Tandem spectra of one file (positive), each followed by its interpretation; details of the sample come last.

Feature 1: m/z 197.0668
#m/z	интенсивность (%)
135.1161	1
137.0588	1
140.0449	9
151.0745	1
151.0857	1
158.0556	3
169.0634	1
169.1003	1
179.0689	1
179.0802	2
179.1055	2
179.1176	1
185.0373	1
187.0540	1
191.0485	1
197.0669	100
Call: Ion C7H9N4O3+, likely [M+H]+ of C7H8N4O3; structure open. Confidence 0.92. Retention time: 2.0 min.
Structure candidates for C7H8N4O3 [M+H]+, most likely first: 1,7-dimethyluric acid, Cn1c(=O)[nH]c2[nH]c(=O)n(C)c2c1=O (0.15) | none of these (0.85)

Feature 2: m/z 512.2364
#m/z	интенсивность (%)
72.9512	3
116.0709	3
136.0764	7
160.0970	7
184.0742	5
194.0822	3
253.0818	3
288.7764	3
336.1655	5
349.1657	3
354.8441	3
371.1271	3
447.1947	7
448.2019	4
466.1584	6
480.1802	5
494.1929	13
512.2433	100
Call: Unknown. Retention time: 3.2 min.

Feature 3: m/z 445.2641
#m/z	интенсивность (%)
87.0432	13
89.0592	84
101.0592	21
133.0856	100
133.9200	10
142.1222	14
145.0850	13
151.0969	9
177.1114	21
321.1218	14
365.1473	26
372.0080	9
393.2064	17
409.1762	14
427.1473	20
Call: Ion C19H41O11+, likely [M+H]+ of C19H40O11; structure open. Confidence 0.93. Retention time: 3.3 min.

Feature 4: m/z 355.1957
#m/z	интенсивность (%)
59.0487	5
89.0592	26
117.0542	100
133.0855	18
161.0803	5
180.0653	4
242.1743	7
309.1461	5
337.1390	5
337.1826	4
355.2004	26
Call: Ion C15H31O9+, likely [M+H]+ of C15H30O9; structure open. Confidence 0.94. Retention time: 3.7 min.
Structure candidates for C15H30O9 [M+H]+, most likely first: COC(=O)COCCOCCOCCOCCOCCOCCO (0.38) | O=C(O)CCOCCOCCOCCOCCOCCOCCO (0.13) | none of these (0.49)

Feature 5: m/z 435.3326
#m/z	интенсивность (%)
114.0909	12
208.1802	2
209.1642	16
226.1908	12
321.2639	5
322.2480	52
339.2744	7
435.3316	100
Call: Ion formula probably C24H43N4O3+. Confidence 0.57. Retention time: 3.9 min.

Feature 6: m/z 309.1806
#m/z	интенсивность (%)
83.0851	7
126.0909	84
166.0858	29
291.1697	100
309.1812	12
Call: Ion formula C16H25N2O4+; adduct and structure open. Confidence 0.96. Retention time: 4.6 min.

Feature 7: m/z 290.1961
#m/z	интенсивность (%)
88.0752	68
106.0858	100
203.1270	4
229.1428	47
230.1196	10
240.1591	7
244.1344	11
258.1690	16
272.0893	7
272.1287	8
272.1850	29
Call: Ion C14H28NO5+, likely [M+H]+ of C14H27NO5; structure open. Confidence 0.98. Retention time: 4.8 min.
Structure candidates for C14H27NO5 [M+H]+, most likely first: O=C(O)CCCCCCCCC(=O)OCCNCCO (in silico) (0.11) | none of these (0.89)

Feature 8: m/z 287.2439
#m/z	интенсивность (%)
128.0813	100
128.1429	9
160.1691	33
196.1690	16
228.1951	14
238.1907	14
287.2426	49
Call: Ion C14H31N4O2+, likely [M+H]+ of C14H30N4O2; structure open. Confidence 0.95. Retention time: 5.2 min.

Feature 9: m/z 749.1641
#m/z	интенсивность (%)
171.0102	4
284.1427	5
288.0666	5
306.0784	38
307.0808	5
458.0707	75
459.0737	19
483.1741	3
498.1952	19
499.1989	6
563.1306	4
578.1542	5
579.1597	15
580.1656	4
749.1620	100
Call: Ion formula C37H37N2O9S3+; adduct and structure open. Likely class: Benzene and substituted derivatives. Confidence 1.00. Retention time: 5.2 min.

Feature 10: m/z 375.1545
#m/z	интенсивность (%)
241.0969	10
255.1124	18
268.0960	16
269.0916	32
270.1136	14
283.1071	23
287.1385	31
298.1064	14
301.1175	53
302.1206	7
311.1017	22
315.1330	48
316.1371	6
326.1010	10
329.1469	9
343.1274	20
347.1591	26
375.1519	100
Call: Ion C19H23N2O6+, likely [M+H]+ of C19H22N2O6; structure open. Confidence 0.89. Retention time: 5.5 min.

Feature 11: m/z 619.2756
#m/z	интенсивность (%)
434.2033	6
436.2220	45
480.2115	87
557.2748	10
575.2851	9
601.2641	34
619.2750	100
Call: Ion C33H39N4O8+, likely [M+H]+ of C33H38N4O8; structure open. Confidence 0.92. Retention time: 5.5 min.

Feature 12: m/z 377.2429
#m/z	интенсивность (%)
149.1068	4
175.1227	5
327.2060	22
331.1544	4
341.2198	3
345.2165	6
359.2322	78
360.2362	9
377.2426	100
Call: Ion formula probably C21H33N2O4+. Confidence 0.84. Retention time: 5.5 min.

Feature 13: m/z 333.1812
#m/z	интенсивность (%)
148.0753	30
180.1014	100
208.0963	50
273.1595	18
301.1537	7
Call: Ion C18H25N2O4+, likely [M+H]+ of C18H24N2O4; structure open. Confidence 0.96. Retention time: 6.0 min.

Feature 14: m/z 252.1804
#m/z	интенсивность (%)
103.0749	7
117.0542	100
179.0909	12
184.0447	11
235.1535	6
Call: Ion C11H26NO5+, likely [M+NH4]+ of C11H22O5; structure open. Likely class: Carboxylic acids and derivatives. Confidence 0.97. Retention time: 6.3 min.
Structure candidates for C11H22O5 [M+NH4]+, most likely first: methyl 2-[2-(2-butoxyethoxy)ethoxy]acetate, CCCCOCCOCCOCC(=O)OC (0.47) | CCCCOCCOCCOC(=O)COC (in silico) (0.03) | none of these (0.50)

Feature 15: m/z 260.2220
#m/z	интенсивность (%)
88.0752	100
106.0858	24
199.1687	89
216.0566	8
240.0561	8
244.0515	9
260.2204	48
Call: Ion C14H30NO3+, likely [M+H]+ of C14H29NO3; structure open. Likely class: Fatty Acyls. Confidence 0.98. Retention time: 6.7 min.
Structure candidates for C14H29NO3 [M+H]+, most likely first: N,N-bis(2-hydroxyethyl)decanamide, CCCCCCCCCC(=O)N(CCO)CCO (0.30) | 2-(2-hydroxyethylamino)ethyl decanoate, CCCCCCCCCC(=O)OCCNCCO (0.09) | none of these (0.61)

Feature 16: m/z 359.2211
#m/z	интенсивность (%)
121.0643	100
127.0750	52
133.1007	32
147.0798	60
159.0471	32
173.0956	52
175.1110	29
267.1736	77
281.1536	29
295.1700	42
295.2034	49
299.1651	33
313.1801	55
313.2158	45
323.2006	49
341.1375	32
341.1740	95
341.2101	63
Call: Ion C22H31O4+, likely [M+H]+ of C22H30O4; structure open. Likely class: Steroids and steroid derivatives. Confidence 0.94. Retention time: 6.8 min.

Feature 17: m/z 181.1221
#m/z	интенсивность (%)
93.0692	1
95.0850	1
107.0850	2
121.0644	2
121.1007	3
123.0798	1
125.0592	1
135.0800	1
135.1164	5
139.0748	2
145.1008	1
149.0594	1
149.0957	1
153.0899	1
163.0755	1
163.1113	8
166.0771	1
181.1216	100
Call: Ion formula C11H17O2+; adduct and structure open. Confidence 1.00. Retention time: 6.9 min.
Structure candidates for C11H16O2 [M+H]+, most likely first: Dihydroactinidiolide, CC1(C)CCCC2(C)OC(=O)C=C12 (0.26) | 4,4-dimethyl-2-(2-oxopropyl)cyclohex-2-en-1-one, CC(=O)CC1=CC(C)(C)CCC1=O (0.03) | none of these (0.71)

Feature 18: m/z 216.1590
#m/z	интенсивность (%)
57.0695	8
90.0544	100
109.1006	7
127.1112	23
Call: Ion C11H22NO3+, likely [M+H]+ of C11H21NO3; structure open. Confidence 0.99. Retention time: 7.0 min.
Structure candidates for C11H21NO3 [M+H]+, most likely first: Ala-C8:0, CCCCCCCC(=O)NC(C)C(=O)O (0.30) | none of these (0.70)

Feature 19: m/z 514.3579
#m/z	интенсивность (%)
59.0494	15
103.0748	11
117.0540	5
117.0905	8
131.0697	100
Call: Ion C24H52NO10+, likely [M+NH4]+ of C24H48O10; structure open. Likely class: Organooxygen compounds. Confidence 0.97. Retention time: 7.2 min.
Structure candidates for C24H48O10 [M+NH4]+, most likely first: CC(O)COC(C)COC(C)COC(C)COC(C)COC(C)COC(C)COC(C)C(=O)O (in silico) (0.13) | CC(O)COC(C)COC(C)COC(C)COC(C)COC(C)COC(C)COCCC(=O)O (0.10) | CC(O)COC(C)COC(C)COC(C)C(=O)OC(C)COC(C)COC(C)COC(C)CO (0.04) | none of these (0.73)

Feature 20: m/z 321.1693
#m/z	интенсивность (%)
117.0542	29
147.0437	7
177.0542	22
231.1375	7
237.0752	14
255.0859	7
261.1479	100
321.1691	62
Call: Ion C18H25O5+, likely [M+H]+ of C18H24O5; structure open. Confidence 0.89. Retention time: 7.7 min.

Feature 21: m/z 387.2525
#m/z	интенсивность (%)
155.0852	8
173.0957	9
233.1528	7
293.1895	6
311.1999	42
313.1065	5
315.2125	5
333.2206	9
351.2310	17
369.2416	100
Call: Ion C24H35O4+, likely [M+H]+ of C24H34O4; structure open. Likely class: Steroids and steroid derivatives. Confidence 0.84. Retention time: 7.9 min.
Structure candidates for C24H34O4 [M+H]+, most likely first: 12alpha-hydroxy-3-oxochola-4,6-dien-24-oate, CC(CCC(=O)O)C1CCC2C3C=CC4=CC(=O)CCC4(C)C3CC(O)C12C (0.37) | none of these (0.63)

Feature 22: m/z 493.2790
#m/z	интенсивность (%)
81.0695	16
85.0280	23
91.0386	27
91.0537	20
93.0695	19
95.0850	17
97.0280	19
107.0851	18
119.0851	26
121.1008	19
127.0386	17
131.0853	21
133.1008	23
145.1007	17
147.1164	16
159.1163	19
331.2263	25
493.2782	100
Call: Ion formula C27H41O8+; adduct and structure open. Confidence 0.97. Retention time: 8.0 min.

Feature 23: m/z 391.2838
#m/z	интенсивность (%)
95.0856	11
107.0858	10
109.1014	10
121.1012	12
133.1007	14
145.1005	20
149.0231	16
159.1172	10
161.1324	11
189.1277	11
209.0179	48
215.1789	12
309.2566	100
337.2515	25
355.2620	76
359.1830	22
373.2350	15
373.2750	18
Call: Ion C24H39O4+, likely [M+H]+ of C24H38O4; structure open. Likely class: Steroids and steroid derivatives. Confidence 0.94. Retention time: 8.4 min.
Structure candidates for C24H38O4 [M+H]+, most likely first: 12-Ketolithocholic acid, CC(CCC(=O)O)C1CCC2C3CCC4CC(O)CCC4(C)C3CC(=O)C12C (0.14) | 7beta-Hydroxy-12-oxo-5beta-cholan-24-oic Acid, CC(CCC(=O)O)C1CCC2C3C(O)CC4CCCCC4(C)C3CC(=O)C12C (0.05) | CC(CC(O)C(=O)O)C1CCC2C3CCC4CCCCC4(C)C3CC(=O)C12C (0.03) | none of these (0.78)

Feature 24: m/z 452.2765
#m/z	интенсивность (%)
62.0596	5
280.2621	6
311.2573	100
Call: Ion formula C21H43NO7P+; adduct and structure open. Likely class: Glycerophospholipids. Confidence 0.99. Retention time: 8.8 min.

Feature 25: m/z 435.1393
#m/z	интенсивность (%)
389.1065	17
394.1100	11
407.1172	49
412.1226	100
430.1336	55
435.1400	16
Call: Unassigned. Retention time: 8.9 min.

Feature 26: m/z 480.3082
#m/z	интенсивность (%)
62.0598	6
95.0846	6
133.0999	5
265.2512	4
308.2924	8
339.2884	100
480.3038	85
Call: Lipid: LPE 18:1 (C23H46NO7P, [M+H]+). Retention time: 9.4 min.

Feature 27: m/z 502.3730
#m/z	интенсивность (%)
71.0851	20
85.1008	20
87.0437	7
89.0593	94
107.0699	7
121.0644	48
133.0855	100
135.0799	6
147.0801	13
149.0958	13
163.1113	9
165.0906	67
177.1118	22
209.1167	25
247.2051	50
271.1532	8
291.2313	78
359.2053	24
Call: Ion formula C27H52NO7+; adduct and structure open. Confidence 1.00. Retention time: 9.9 min.

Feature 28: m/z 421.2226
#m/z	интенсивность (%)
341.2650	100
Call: Ion C18H38NaO7S+, likely [M+Na]+ of C18H38O7S; structure open. Likely class: Organic sulfuric acids and derivatives. Confidence 0.94. Retention time: 10.0 min.
Structure candidates for C18H38O7S [M+Na]+, most likely first: 2-[2-(2-dodecoxyethoxy)ethoxy]ethyl hydrogen sulfate, CCCCCCCCCCCCOCCOCCOCCOS(=O)(=O)O (0.28) | none of these (0.72)

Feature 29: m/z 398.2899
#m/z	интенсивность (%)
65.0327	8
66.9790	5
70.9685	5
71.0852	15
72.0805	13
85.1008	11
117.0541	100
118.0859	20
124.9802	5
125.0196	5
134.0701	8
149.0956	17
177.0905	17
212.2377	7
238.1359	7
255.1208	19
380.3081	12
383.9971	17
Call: Ion formula C22H40NO5+; adduct and structure open. Confidence 0.90. Retention time: 10.4 min.
Structure candidates, most likely first: methyl 2-[2-[2-(4-nonylphenoxy)ethoxy]ethoxy]acetate, CCCCCCCCCc1ccc(OCCOCCOCC(=O)OC)cc1 as [M+NH4]+ (0.10) | Valilactone, CCCCCCC1C(=O)OC1CC(CCCCC)OC(=O)C(NC=O)C(C)C as [M+H]+ (0.03) | none of these (0.87)

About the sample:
Source given for the study: environmental samples
MS platform: LTQ Orbitrap Elite
Sample metadata: extract: PPL solid-phase extraction; site: Imperial Beach; latitude and longitude as deposited: 32.58 N, 117.13 W; method: LC-MS/MS positive mode, LTQ Orbitrap Elite; material: seawater or river water; setting: surf zone
Data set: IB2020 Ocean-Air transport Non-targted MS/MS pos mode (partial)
